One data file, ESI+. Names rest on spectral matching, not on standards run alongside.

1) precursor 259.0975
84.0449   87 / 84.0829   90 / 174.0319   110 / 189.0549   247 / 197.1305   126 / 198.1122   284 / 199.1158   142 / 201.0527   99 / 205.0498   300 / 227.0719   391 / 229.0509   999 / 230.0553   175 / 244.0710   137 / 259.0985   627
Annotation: Ion C15H15O4+, likely [M+H]+ of C15H14O4; structure open. Likely class: Coumarins and derivatives. Retention 0.6 min.
Fragment ions: 174.0319: C10H6O3+• | 189.0549: C11H9O3+ (C4H6O lost) | 205.0498: C11H9O4+ (C4H6 lost) | 227.0719: C14H11O3+ (CH4O lost) | 229.0509: C13H9O4+ (C2H6 lost) | 259.0985: C15H15O4+ precursor
Possible structures for C15H14O4 [M+H]+ (probability): Xanthoxyletin, COc1c2c(cc3oc(=O)ccc13)OC(C)(C)C=C2: 0.29 | 5-Methoxyseselin, COc1cc2c(c3oc(=O)ccc13)C=CC(C)(C)O2: 0.14 | Alloxanthoxyletin, COc1cc2oc(=O)ccc2c2c1C=CC(C)(C)O2: 0.05 | not listed: 0.52

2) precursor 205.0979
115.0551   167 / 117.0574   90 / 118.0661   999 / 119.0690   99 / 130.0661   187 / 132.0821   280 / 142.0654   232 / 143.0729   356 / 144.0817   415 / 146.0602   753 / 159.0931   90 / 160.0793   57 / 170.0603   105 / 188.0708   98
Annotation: Level 2: Tryptophan | C11H12N2O2 | [M+H]+ | NC(Cc1c[nH]c2ccccc12)C(=O)O. (Indoles and derivatives). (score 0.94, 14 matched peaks). Retention 0.9 min.
Fragment ions: 115.0551: C9H7+ (C2H6N2O2 lost) | 118.0661: C8H8N+ (*c1c[nH]c2ccccc12) | 130.0661: C9H8N+ indolylmethyl (quinolinium) | 132.0821: C9H10N+ (*Cc1c[nH]c2ccccc12) | 142.0654: C10H8N+ (CH5NO2 lost) | 143.0729: C10H9N+• | 144.0817: C10H10N+ (CH3NO2 lost) | 146.0602: C9H8NO+ (C2H5NO lost) | 159.0931: C10H11N2+ tryptophan immonium | 170.0603: C11H8NO+ (H2O + NH3 lost) | 188.0708: C11H10NO2+ (NH3 lost)

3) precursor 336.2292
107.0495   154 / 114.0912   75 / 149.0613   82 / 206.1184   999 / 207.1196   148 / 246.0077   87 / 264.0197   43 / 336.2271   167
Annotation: Ion C18H30N3O3+, likely [M+H]+ of C18H29N3O3; structure open. Likely class: Phenols. Retention 1.6 min.
Fragment ions: 107.0495: C7H7O+ | 114.0912: C6H12NO+ | 149.0613: C9H9O2+ | 206.1184: C12H16NO2+ | 336.2271: C18H30N3O3+ precursor
Possible structures for C18H29N3O3 [M+H]+ (probability): CC(=O)NCCCCNCCCNC(=O)CCc1ccc(O)cc1 (in silico): 0.22 | not listed: 0.78

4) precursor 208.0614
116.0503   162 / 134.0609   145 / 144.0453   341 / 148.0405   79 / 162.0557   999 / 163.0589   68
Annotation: Ion C10H10NO4+, likely [M+H]+ of C10H9NO4; structure open. Likely class: Indoles and derivatives. Retention 1.6 min.
Fragment ions: 116.0503: C8H6N+ (C2H4O4 lost) | 134.0609: C8H8NO+ (C2H2O3 lost) | 144.0453: C9H6NO+ (CH2O2 + H2O lost) | 148.0405: C8H6NO2+ (C2H4O2 lost) | 162.0557: C9H8NO2+ (CH2O2 lost)
Possible structures for C10H9NO4 [M+H]+ (probability): 2-(7-hydroxy-2-oxo-1,3-dihydroindol-3-yl)acetic acid, O=C(O)CC1C(=O)Nc2c(O)cccc21: 0.14 | 2-(6-hydroxy-2-oxo-1,3-dihydroindol-3-yl)acetic acid, O=C(O)CC1C(=O)Nc2cc(O)ccc21: 0.05 | 2-(5-hydroxy-2-oxo-1,3-dihydroindol-3-yl)acetic acid, O=C(O)CC1C(=O)Nc2ccc(O)cc21 (in silico): 0.03 | not listed: 0.78

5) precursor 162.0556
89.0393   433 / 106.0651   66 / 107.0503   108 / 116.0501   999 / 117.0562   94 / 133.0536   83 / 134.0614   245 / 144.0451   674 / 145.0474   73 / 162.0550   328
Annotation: The ion is C9H8NO2+. Likely class: Quinolines and derivatives. Retention 1.6 min.
Fragment ions: 89.0393: C7H5+ (C2H3NO2 lost) | 106.0651: C7H8N+ (C2O2 lost) | 107.0503: C7H7O+ (C2HNO lost) | 116.0501: C8H6N+ (CH2O2 lost) | 134.0614: C8H8NO+ (CO lost) | 144.0451: C9H6NO+ (H2O lost) | 162.0550: C9H8NO2+ precursor

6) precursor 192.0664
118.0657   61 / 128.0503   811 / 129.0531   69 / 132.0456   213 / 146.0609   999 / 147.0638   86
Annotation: Putatively (2-oxo-2,3-dihydro-1H-indol-3-yl)acetic acid (C10H9NO3, [M+H]+): O=C(O)CC1C(=O)Nc2ccccc21. Class: Indoles and derivatives. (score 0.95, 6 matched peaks). Retention 2.5 min.
Fragment ions: 118.0657: C8H8N+ (C2H2O3 lost) | 128.0503: C9H6N+ (CH2O2 + H2O lost) | 132.0456: C8H6NO+ (*C1C(=O)Nc2ccccc21) | 146.0609: C9H8NO+ (CH2O2 lost)

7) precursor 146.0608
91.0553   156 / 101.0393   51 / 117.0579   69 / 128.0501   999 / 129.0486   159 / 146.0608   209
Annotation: The ion is C9H8NO+. Likely class: Isoquinolines and derivatives. Possibly formed in the source. Retention 2.5 min.
Fragment ions: 91.0553: C7H7+ (C2HNO lost) | 101.0393: C8H5+ (CH3NO lost) | 128.0501: C9H6N+ (H2O lost) | 146.0608: C9H8NO+ precursor

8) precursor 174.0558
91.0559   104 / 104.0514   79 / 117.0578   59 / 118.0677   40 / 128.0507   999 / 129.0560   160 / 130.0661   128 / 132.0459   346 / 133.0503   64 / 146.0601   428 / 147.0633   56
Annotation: The ion is C10H8NO2+. Likely class: Indoles and derivatives. Retention 2.6 min.
Fragment ions: 128.0507: C9H6N+ (CH2O2 lost) | 130.0661: C9H8N+ (CO2 lost) | 132.0459: C8H6NO+ (C2H2O lost) | 146.0601: C9H8NO+ (CO lost)
Possible structures for C10H9NO3 [M+H-H2O]+ (probability): (2-oxo-2,3-dihydro-1H-indol-3-yl)acetic acid, O=C(O)CC1C(O)=Nc2ccccc21: 0.30 | not listed: 0.70

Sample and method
Source: Mus musculus
Instrument: maXis
Method: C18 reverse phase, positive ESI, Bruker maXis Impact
Health: healthy
Time: day 15
Sex: male
Material: feces
Treatment: Salmonella infection
Extract: 50% methanol
Project: SEED - Mouse Fecal Samples
Tags: mouse, fecal, CMI, SEED
